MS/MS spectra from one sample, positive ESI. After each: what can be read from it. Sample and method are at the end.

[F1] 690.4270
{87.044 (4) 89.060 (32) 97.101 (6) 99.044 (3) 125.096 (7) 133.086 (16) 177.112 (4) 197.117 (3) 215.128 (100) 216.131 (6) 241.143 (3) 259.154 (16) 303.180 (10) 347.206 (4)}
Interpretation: Likely formula C31H60O15 ([M+NH4]+, ion C31H64NO15+). Confidence 0.97. RT = 250 s.
Fragment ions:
89.060 = C4H9O2+
97.101 = C7H13+
125.096 = C8H13O+
133.086 = C6H13O3+
177.112 = C8H17O4+
215.128 = C11H19O4+
259.154 = C13H23O5+
303.180 = C15H27O6+
Ranked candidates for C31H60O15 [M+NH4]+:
O=C(O)CCCCCCCC(=O)OCCOCCOCCOCCOCCOCCOCCOCCOCCOCCOCCO (in silico): 0.20
other: 0.80

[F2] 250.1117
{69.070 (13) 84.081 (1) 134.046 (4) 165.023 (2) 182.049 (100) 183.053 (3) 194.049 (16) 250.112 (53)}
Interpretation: Ion formula C11H16N5S+; adduct and structure open. Confidence 1.00. RT = 254 s.
Fragment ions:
69.070 = C5H9+
182.049 = C6H8N5S+ (loss of C5H8)
194.049 = C7H8N5S+ (loss of C4H8)
250.112 = precursor

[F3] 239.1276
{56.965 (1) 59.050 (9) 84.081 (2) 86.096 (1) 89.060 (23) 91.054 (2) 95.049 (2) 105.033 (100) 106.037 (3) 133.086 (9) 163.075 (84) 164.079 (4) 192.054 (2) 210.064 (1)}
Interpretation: Likely formula C13H18O4 ([M+H]+, ion C13H19O4+). Confidence 0.98. RT = 251 s.
Fragment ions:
59.050 = C3H7O+
89.060 = C4H9O2+
105.033 = C7H5O+
133.086 = C6H13O3+
163.075 = C10H11O2+ (loss of C3H8O2)
Ranked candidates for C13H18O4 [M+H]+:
2-[2-(2-methoxyethoxy)ethoxy]-1-phenylethanone, COCCOCCOCC(=O)c1ccccc1: 0.14
1-(2-hydroxypropoxy)propan-2-yl benzoate, CC(O)COCC(C)OC(=O)c1ccccc1: 0.09
other: 0.77

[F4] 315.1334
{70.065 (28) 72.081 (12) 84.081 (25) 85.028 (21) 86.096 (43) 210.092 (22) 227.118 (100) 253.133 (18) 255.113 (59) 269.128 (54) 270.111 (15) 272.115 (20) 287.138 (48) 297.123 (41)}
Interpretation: Likely formula C17H18N2O4 ([M+H]+, ion C17H19N2O4+). Confidence 0.93. RT = 219 s.
Fragment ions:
70.065 = C4H8N+
72.081 = C4H10N+
84.081 = C5H10N+
85.028 = C4H5O2+
86.096 = C5H12N+
210.092 = C14H12NO+
227.118 = C14H15N2O+ (loss of C3H4O3)
253.133 = C16H17N2O+ (loss of CH2O3)
255.113 = C15H15N2O2+ (loss of C2H4O2)
269.128 = C16H17N2O2+ (loss of CH2O2)
272.115 = C15H16N2O3+•
287.138 = C16H19N2O3+ (loss of CO)
297.123 = C17H17N2O3+ (loss of H2O)
Ranked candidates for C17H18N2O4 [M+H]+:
C=CC1=C(C)C(=O)NC1=Cc1[nH]c(C=O)c(CCC(=O)O)c1C: 0.18
C=CC1=C(C)C(=Cc2[nH]c(C=O)c(CCC(=O)O)c2C)NC1=O: 0.09
other: 0.73

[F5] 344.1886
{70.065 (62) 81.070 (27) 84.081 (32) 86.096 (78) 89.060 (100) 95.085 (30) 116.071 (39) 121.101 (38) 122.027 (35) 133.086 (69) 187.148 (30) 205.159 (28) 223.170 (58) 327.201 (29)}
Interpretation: Likely formula C17H29NO4S ([M+H]+, ion C17H30NO4S+). Class: Carboxylic acids and derivatives. Confidence 0.94. RT = 248 s.
Fragment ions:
70.065 = C4H8N+
81.070 = C6H9+
84.081 = C5H10N+
86.096 = C5H12N+
95.085 = C7H11+
116.071 = C5H10NO2+
121.101 = C9H13+
122.027 = C3H8NO2S+
187.148 = C14H19+
205.159 = C14H21O+
223.170 = C14H23O2+

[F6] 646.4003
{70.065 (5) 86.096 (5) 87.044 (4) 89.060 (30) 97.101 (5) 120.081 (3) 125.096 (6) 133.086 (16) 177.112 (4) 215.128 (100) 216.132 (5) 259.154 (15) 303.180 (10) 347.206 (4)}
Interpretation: Likely formula C29H56O14 ([M+NH4]+, ion C29H60NO14+). Confidence 0.97. RT = 248 s.
Fragment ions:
89.060 = C4H9O2+
97.101 = C7H13+
125.096 = C8H13O+
133.086 = C6H13O3+
215.128 = C11H19O4+
259.154 = C13H23O5+
303.180 = C15H27O6+
Ranked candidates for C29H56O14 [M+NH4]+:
O=C(O)CCCCCCCC(=O)OCCOCCOCCOCCOCCOCCOCCOCCOCCOCCO (in silico): 0.16
other: 0.84

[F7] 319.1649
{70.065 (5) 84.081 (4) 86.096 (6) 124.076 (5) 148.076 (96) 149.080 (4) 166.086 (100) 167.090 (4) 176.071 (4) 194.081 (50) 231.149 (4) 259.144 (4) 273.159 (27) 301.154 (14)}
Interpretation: Likely formula C17H22N2O4 ([M+H]+, ion C17H23N2O4+). Confidence 0.96. RT = 210 s.
Fragment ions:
70.065 = C4H8N+
86.096 = C5H12N+
124.076 = C7H10NO+
148.076 = C9H10NO+
166.086 = C9H12NO2+
194.081 = C10H12NO3+
231.149 = C14H19N2O+ (loss of C3H4O3)
273.159 = C16H21N2O2+ (loss of CH2O2)
301.154 = C17H21N2O3+ (loss of H2O)

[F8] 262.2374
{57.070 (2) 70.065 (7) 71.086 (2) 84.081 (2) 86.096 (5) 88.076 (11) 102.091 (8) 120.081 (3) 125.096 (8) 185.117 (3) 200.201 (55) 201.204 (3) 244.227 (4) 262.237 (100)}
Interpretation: Ion formula C14H32NO3+; adduct and structure open. Confidence 1.00. RT = 217 s.
Fragment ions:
70.065 = C4H8N+
84.081 = C5H10N+
86.096 = C5H12N+
88.076 = C4H10NO+
102.091 = C5H12NO+
125.096 = C8H13O+
200.201 = C12H26NO+ (loss of C2H6O2)
244.227 = C14H30NO2+ (loss of H2O)
262.237 = precursor

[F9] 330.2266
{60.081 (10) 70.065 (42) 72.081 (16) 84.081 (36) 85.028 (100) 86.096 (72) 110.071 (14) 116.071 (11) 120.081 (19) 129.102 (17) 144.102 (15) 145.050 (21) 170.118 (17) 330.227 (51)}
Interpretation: Level 3: CAR 10:1;O | C17H31NO5 | [M+H]+. Only the carbons, unsaturation and extra oxygens of the chain are known. RT = 232 s.
Fragment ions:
60.081 = C3H10N+
70.065 = C4H8N+
72.081 = C4H10N+
84.081 = C5H10N+
85.028 = C4H5O2+
86.096 = C5H12N+
116.071 = C5H10NO2+
120.081 = C8H10N+
144.102 = C7H14NO2+
145.050 = C6H9O4+
170.118 = C9H16NO2+
330.227 = precursor

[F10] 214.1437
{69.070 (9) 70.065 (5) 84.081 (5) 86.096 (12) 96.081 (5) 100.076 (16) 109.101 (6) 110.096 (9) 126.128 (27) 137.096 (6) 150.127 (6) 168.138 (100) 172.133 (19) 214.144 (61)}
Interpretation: Likely formula C11H19NO3 ([M+H]+, ion C11H20NO3+). Confidence 0.95. RT = 225 s.
Fragment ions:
69.070 = C5H9+
70.065 = C4H8N+
84.081 = C5H10N+
86.096 = C5H12N+
96.081 = C6H10N+
100.076 = C5H10NO+
109.101 = C8H13+
110.096 = C7H12N+
126.128 = C8H16N+ (loss of C3H4O3)
137.096 = C9H13O+ (loss of C2H7NO2)
150.127 = C10H16N+ (loss of CH2O2 + H2O)
168.138 = C10H18NO+ (loss of CH2O2)
172.133 = C9H18NO2+ (loss of C2H2O)
214.144 = precursor
Ranked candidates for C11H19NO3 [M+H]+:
4-methyl-2-[[(Z)-4-oxopent-2-en-2-yl]amino]pentanoic acid, CC(=O)C=C(C)NC(CC(C)C)C(=O)O: 0.30
CCC(C)C(NC(C)=CC(C)=O)C(=O)O (in silico): 0.03
other: 0.67

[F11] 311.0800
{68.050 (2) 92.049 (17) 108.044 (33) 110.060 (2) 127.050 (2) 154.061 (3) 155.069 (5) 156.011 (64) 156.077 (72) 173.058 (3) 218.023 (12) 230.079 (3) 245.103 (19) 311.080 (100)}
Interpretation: [M+H]+ of Sulfadimethoxine (C12H14N4O4S); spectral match. c1cc(N)ccc1S(=O)(=O)Nc1cc(OC)nc(OC)n1 Ambiguous: Sulfadoxine (COc1ncnc(NS(=O)(=O)c2ccc(N)cc2)c1OC) fits too. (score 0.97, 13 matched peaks). RT = 215 s.
Fragment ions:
92.049 = C6H6N+
108.044 = C6H6NO+
110.060 = C6H8NO+
127.050 = C5H7N2O2+
154.061 = C6H8N3O2+
156.011 = C6H6NO2S+
156.077 = C6H10N3O2+
218.023 = C6H8N3O4S+ (loss of C6H7N)
245.103 = C12H13N4O2+ (loss of H2O2S)
311.080 = precursor

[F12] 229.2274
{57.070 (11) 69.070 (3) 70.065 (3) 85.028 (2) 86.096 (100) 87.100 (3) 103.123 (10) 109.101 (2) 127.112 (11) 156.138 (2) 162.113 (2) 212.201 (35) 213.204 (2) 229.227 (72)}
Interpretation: [M+H]+ of C13H28N2O; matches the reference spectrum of CCCCCCCC(=O)NCCCCCN. Regioisomers cannot be ruled out by MS2. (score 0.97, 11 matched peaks). RT = 218 s.
Fragment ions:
57.070 = C4H9+ (*CCCC)
69.070 = C5H9+
86.096 = C5H12N+ (*CCCCCN)
103.123 = C5H15N2+ (*NCCCCCN)
109.101 = C8H13+
127.112 = C8H15O+ (*C(=O)CCCCCCC)
156.138 = C9H18NO+ (*CNC(=O)CCCCCCC)
212.201 = C13H26NO+ (loss of NH3)
229.227 = precursor

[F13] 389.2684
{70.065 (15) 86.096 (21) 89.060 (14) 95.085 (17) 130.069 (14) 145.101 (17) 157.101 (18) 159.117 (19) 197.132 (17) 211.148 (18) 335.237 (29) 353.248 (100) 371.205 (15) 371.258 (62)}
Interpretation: Formula only (level 4): ion C24H37O4+; adduct uncertain. RT = 237 s.
Fragment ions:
95.085 = C7H11+
145.101 = C11H13+
157.101 = C12H13+
159.117 = C12H15+
197.132 = C15H17+
211.148 = C16H19+
335.237 = C24H31O+ (loss of 3 H2O)
353.248 = C24H33O2+ (loss of 2 H2O)
371.258 = C24H35O3+ (loss of H2O)

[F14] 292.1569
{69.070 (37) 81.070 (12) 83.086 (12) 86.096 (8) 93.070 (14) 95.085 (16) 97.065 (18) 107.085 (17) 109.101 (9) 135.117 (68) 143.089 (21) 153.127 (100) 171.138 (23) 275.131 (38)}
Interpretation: Ion formula C13H26NO4S+; adduct and structure open. Confidence 0.99. RT = 240 s.
Fragment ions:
69.070 = C5H9+
81.070 = C6H9+
83.086 = C6H11+
86.096 = C5H12N+
93.070 = C7H9+
95.085 = C7H11+
97.065 = C6H9O+
107.085 = C8H11+
109.101 = C8H13+
135.117 = C10H15+
143.089 = C8H15S+
153.127 = C10H17O+
171.138 = C10H19O2+
275.131 = C13H23O4S+ (loss of NH3)

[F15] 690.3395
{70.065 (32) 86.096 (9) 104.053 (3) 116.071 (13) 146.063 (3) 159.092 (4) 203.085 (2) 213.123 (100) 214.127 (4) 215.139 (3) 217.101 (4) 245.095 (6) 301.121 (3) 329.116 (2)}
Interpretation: Ion formula C30H52N5O11S+; adduct and structure open. Confidence 0.91. RT = 203 s.
Fragment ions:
70.065 = C4H8N+
86.096 = C5H12N+
116.071 = C5H10NO2+
213.123 = C10H17N2O3+

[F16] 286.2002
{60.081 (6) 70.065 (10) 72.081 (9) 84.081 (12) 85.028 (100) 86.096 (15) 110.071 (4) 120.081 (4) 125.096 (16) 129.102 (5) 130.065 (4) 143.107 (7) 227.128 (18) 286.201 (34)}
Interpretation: Level 3: CAR 8:1 | C15H27NO4 | [M+H]+. The chain is known only by its carbons and double bonds. RT = 228 s.
Fragment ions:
60.081 = C3H10N+
70.065 = C4H8N+
72.081 = C4H10N+
84.081 = C5H10N+
85.028 = C4H5O2+
86.096 = C5H12N+
125.096 = C8H13O+
130.065 = C9H8N+
143.107 = C8H15O2+
227.128 = C12H19O4+ (loss of C3H9N)
286.201 = precursor

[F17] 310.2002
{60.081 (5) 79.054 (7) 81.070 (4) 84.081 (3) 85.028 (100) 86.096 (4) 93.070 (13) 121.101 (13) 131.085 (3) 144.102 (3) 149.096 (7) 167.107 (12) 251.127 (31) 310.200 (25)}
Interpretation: Fragments are those of a acylcarnitine. Mass fits CAR 10:3, C17H27NO4, as [M+H]+. Double-bond position and branching are not determined. RT = 252 s.
Fragment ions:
60.081 = C3H10N+
79.054 = C6H7+
81.070 = C6H9+
85.028 = C4H5O2+
93.070 = C7H9+
121.101 = C9H13+
149.096 = C10H13O+
167.107 = C10H15O2+
251.127 = C14H19O4+ (loss of C3H9N)
310.200 = precursor

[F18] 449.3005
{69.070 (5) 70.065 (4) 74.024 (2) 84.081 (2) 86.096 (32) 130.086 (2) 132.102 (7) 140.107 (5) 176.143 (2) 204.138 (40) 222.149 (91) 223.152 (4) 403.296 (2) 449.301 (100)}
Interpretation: Tentative composition C25H41N2O5+. Confidence 0.51. RT = 242 s.
Fragment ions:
69.070 = C5H9+
70.065 = C4H8N+
86.096 = C5H12N+
132.102 = C6H14NO2+
140.107 = C8H14NO+
204.138 = C13H18NO+
222.149 = C13H20NO2+
449.301 = precursor

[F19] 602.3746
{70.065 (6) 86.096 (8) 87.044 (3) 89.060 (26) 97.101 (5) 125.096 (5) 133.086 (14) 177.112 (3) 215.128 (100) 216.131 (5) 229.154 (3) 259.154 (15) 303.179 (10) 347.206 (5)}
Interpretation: Likely formula C27H52O13 ([M+NH4]+, ion C27H56NO13+). Confidence 0.96. RT = 245 s.
Fragment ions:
89.060 = C4H9O2+
97.101 = C7H13+
125.096 = C8H13O+
133.086 = C6H13O3+
215.128 = C11H19O4+
259.154 = C13H23O5+
303.179 = C15H27O6+
Ranked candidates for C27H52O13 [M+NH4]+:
O=C(O)CCCCCCCC(=O)OCCOCCOCCOCCOCCOCCOCCOCCOCCO (in silico): 0.15
O=C(CCCCCCCC(=O)OCCOCCOCCOCCOCCO)OCCOCCOCCOCCO (in silico): 0.07
other: 0.78

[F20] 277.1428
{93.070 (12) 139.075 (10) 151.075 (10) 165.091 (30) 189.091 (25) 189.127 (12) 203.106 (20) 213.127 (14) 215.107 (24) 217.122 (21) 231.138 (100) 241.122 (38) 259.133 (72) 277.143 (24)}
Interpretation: Likely formula C16H20O4 ([M+H]+, ion C16H21O4+). Confidence 0.85. RT = 246 s.
Fragment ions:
93.070 = C7H9+
139.075 = C8H11O2+
151.075 = C9H11O2+
165.091 = C10H13O2+
189.091 = C12H13O2+ (loss of C4H8O2)
189.127 = C13H17O+ (loss of C3H4O3)
203.106 = C13H15O2+ (loss of C3H6O2)
213.127 = C15H17O+ (loss of CH2O2 + H2O)
215.107 = C14H15O2+ (loss of C2H6O2)
217.122 = C14H17O2+ (loss of C2H4O2)
231.138 = C15H19O2+ (loss of CH2O2)
241.122 = C16H17O2+ (loss of 2 H2O)
259.133 = C16H19O3+ (loss of H2O)
277.143 = precursor
Ranked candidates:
CC1=C(C)C(=O)C(CCC2(C)CCC(=O)O2)=C(C)C1=O as [M+H]+: 0.21
CC(=CCC1=C(C)C(=O)C(C)=C(C)C1=O)CCC(=O)O as [M+H]+: 0.16
Tocopheronic acid, CC1=C(C)C(=O)C(CCC(C)(O)CCC(=O)O)=C(C)C1=O as [M+H-H2O]+: 0.07
other: 0.56

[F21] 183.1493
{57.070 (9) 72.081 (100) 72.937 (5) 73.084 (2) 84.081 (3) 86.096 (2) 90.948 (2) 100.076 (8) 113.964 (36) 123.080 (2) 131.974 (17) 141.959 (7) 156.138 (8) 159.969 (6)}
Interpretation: Likely formula C10H18N2O ([M+H]+, ion C10H19N2O+). Confidence 0.95. RT = 193 s.
Fragment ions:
57.070 = C4H9+
72.081 = C4H10N+
100.076 = C5H10NO+ (loss of C5H9N)
156.138 = C9H18NO+ (loss of HCN)

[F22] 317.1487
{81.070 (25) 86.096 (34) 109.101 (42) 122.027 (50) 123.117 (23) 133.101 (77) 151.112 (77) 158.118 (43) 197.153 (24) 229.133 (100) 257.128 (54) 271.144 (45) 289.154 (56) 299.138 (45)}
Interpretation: Tentative composition C17H21N2O4+. Confidence 0.63. RT = 255 s.
Fragment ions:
81.070 = C6H9+
86.096 = C5H12N+
109.101 = C8H13+
123.117 = C9H15+
133.101 = C10H13+
151.112 = C10H15O+
158.118 = C8H16NO2+
229.133 = C14H17N2O+ (loss of C3H4O3)
257.128 = C15H17N2O2+ (loss of C2H4O2)
271.144 = C16H19N2O2+ (loss of CH2O2)
289.154 = C16H21N2O3+ (loss of CO)
299.138 = C17H19N2O3+ (loss of H2O)

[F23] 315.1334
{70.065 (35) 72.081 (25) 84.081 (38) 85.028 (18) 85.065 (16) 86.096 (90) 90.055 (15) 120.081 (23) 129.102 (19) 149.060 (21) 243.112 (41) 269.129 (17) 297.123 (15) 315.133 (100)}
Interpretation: Tentative composition C17H19N2O4+. Confidence 0.83. RT = 253 s.
Fragment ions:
70.065 = C4H8N+
72.081 = C4H10N+
84.081 = C5H10N+
85.028 = C4H5O2+
85.065 = C5H9O+
86.096 = C5H12N+
90.055 = C3H8NO2+
120.081 = C8H10N+
129.102 = C6H13N2O+
149.060 = C9H9O2+
243.112 = C14H15N2O2+ (loss of C3H4O2)
269.129 = C16H17N2O2+ (loss of CH2O2)
297.123 = C17H17N2O3+ (loss of H2O)
315.133 = precursor

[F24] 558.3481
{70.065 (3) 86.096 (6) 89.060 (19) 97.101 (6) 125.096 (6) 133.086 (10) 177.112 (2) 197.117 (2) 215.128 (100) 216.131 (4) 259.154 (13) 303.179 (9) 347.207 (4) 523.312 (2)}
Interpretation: Likely formula C25H48O12 ([M+NH4]+, ion C25H52NO12+). Confidence 0.99. RT = 242 s.
Fragment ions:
89.060 = C4H9O2+
97.101 = C7H13+
125.096 = C8H13O+
133.086 = C6H13O3+
215.128 = C11H19O4+
259.154 = C13H23O5+
303.179 = C15H27O6+
Ranked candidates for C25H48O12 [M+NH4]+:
O=C(O)CCCCCCCC(=O)OCCOCCOCCOCCOCCOCCOCCOCCO (in silico): 0.13
O=C(CCCCCCCC(=O)OCCOCCOCCOCCO)OCCOCCOCCOCCO (in silico): 0.09
other: 0.78

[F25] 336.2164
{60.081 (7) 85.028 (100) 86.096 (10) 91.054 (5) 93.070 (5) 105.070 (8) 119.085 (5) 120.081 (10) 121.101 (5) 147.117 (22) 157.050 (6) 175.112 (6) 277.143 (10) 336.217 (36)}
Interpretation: Ion formula C19H30NO4+; adduct and structure open. Confidence 1.00. RT = 250 s.
Fragment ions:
60.081 = C3H10N+
85.028 = C4H5O2+
86.096 = C5H12N+
91.054 = C7H7+
93.070 = C7H9+
105.070 = C8H9+
119.085 = C9H11+
120.081 = C8H10N+
121.101 = C9H13+
147.117 = C11H15+
157.050 = C7H9O4+
175.112 = C12H15O+
277.143 = C16H21O4+ (loss of C3H9N)
336.217 = precursor

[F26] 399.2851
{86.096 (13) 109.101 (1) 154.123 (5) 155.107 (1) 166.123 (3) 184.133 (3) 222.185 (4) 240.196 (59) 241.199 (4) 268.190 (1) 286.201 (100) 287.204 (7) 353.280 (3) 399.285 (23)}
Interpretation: Tentative composition C21H39N2O5+. Confidence 0.57. RT = 254 s.
Fragment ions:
86.096 = C5H12N+
154.123 = C9H16NO+
240.196 = C14H26NO2+
286.201 = C15H28NO4+
399.285 = precursor

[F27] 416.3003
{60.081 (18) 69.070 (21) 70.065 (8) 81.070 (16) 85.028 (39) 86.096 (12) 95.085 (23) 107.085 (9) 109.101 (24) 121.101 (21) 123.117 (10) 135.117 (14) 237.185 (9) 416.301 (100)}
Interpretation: CAR 15:1;O2, C22H41NO6, [M+H]+; acylcarnitine by its class-specific fragments. The places of the oxygens and of any double bond are not determined. RT = 230 s.
Fragment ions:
60.081 = C3H10N+
69.070 = C5H9+
70.065 = C4H8N+
81.070 = C6H9+
85.028 = C4H5O2+
86.096 = C5H12N+
95.085 = C7H11+
107.085 = C8H11+
109.101 = C8H13+
121.101 = C9H13+
123.117 = C9H15+
135.117 = C10H15+
237.185 = C15H25O2+
416.301 = precursor

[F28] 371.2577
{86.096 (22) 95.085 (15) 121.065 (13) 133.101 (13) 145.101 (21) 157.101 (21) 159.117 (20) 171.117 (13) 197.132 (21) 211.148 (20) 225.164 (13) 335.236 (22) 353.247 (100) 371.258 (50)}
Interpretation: The ion is best explained as C24H35O3+. RT = 236 s.
Fragment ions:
95.085 = C7H11+
121.065 = C8H9O+
133.101 = C10H13+
145.101 = C11H13+
157.101 = C12H13+
159.117 = C12H15+
171.117 = C13H15+
197.132 = C15H17+
211.148 = C16H19+
225.164 = C17H21+
335.236 = C24H31O+ (loss of 2 H2O)
353.247 = C24H33O2+ (loss of H2O)
371.258 = precursor

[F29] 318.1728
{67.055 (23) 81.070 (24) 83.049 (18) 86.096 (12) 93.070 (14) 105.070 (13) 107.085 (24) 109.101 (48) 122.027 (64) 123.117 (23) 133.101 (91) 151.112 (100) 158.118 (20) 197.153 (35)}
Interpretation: Likely formula C15H27NO4S ([M+H]+, ion C15H28NO4S+). Confidence 0.96. RT = 257 s.
Fragment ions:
67.055 = C5H7+
81.070 = C6H9+
83.049 = C5H7O+
86.096 = C5H12N+
93.070 = C7H9+
105.070 = C8H9+
107.085 = C8H11+
109.101 = C8H13+
122.027 = C3H8NO2S+
123.117 = C9H15+
133.101 = C10H13+
151.112 = C10H15O+
158.118 = C8H16NO2+
197.153 = C12H21O2+

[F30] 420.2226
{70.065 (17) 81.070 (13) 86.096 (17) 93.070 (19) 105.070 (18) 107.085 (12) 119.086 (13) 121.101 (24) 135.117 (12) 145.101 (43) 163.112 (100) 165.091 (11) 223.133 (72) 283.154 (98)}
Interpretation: Likely formula C19H30O9 ([M+NH4]+, ion C19H34NO9+). Confidence 0.97. RT = 256 s.
Fragment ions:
81.070 = C6H9+
93.070 = C7H9+
105.070 = C8H9+
107.085 = C8H11+
119.086 = C9H11+
121.101 = C9H13+
135.117 = C10H15+
145.101 = C11H13+
163.112 = C11H15O+
165.091 = C10H13O2+
223.133 = C13H19O3+
283.154 = C15H23O5+
Ranked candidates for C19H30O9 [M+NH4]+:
CC(=O)OCC(OC(C)=O)C(OC(C)=O)C1OC(C)(C)CC(OC(C)=O)C1C: 0.07
CCC(OC(C)=O)C(C)C1OC(OC(C)=O)(C(=O)OC)CC(OC(C)=O)C1C: 0.03
other: 0.90

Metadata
Organism or sample type: Homo sapiens
Mass spectrometer: Q Exactive
Study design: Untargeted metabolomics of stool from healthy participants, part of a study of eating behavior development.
Sample: clinical group: healthy; material: stool; method: C18 RP-UHPLC, Q Exactive, positive mode; extract: ethanol-water (9:1)
Project: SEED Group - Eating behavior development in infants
Tags: Metabolomics
